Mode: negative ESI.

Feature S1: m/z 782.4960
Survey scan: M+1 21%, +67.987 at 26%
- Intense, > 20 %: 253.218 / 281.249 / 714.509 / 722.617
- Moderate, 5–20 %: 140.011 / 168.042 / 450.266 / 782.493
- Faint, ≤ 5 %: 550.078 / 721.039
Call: [M-H+HCOONa]- of PE 34:2, C39H74NO8P. This ion alone may not settle the call. Estimated probability 0.91. Elutes at 8.7 min. CE 25.
Peak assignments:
  782.493 C40H74NNaO10P- precursor
  714.509 C39H73NO8P-
  281.249 C18H33O2-
  253.218 C16H29O2-

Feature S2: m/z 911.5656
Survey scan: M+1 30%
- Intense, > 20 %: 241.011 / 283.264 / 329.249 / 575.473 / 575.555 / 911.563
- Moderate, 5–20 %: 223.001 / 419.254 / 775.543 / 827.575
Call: Head-group and chain ions give phosphatidylinositol: PI 18:0_22:5, C49H85O13P, [M-H]-. Double-bond positions are not determined. Elutes at 8.7 min. CE 25.
Peak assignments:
  911.563 C49H84O13P- precursor
  575.555 C42H71-
  329.249 C22H33O2-
  283.264 C18H35O2-
  241.011 C6H10O8P-
  223.001 C6H8O7P-

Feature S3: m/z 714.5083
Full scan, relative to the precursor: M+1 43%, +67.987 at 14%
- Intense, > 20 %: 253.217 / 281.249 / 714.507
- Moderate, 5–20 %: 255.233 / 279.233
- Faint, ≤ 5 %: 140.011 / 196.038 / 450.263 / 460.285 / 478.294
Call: phosphatidylethanolamine; PE 16:1_18:1; C39H74NO8P; [M-H]-. Elutes at 8.8 min. CE 25.
Peak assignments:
  714.507 C39H73NO8P- precursor
  281.249 C18H33O2-
  279.233 C18H31O2-
  255.233 C16H31O2-
  253.217 C16H29O2-

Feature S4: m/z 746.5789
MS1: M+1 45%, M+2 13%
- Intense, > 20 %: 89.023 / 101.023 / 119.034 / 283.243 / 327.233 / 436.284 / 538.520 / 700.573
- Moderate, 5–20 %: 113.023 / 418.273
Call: Ion formula C41H80NO10-; adduct and structure open. Estimated probability 0.98. Elutes at 9.0 min. CE 25.
Peak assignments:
  700.573 C40H78NO8-
  538.520 C34H68NO3-
  327.233 C22H31O2-
  283.243 C21H31-

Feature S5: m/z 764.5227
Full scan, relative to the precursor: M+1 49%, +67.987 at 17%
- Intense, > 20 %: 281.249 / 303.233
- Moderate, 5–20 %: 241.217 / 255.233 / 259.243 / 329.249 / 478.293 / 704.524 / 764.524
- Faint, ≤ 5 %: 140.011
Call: Level 3: PE 18:1_20:4 | C43H76NO8P | [M-H]-. Elutes at 8.8 min. CE 25.
Peak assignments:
  764.524 C43H75NO8P- precursor
  478.293 C23H45NO7P-
  329.249 C22H33O2-
  303.233 C20H31O2-
  281.249 C18H33O2-
  259.243 C19H31-
  255.233 C16H31O2-
  241.217 C15H29O2-
  140.011 C2H7NO4P-

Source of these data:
Organism: Homo sapiens
Mass spectrometer: Thermo Q Exactive Orbitrap
Extract: methanol-chloroform lipid extraction
Medium: DMEM with 10% fetal bovine serum
Genotype: STBD1 knockdown (shSTBD1)
Material: renal cancer cells
Strain: RCC4
Method: negative ion mode
Title: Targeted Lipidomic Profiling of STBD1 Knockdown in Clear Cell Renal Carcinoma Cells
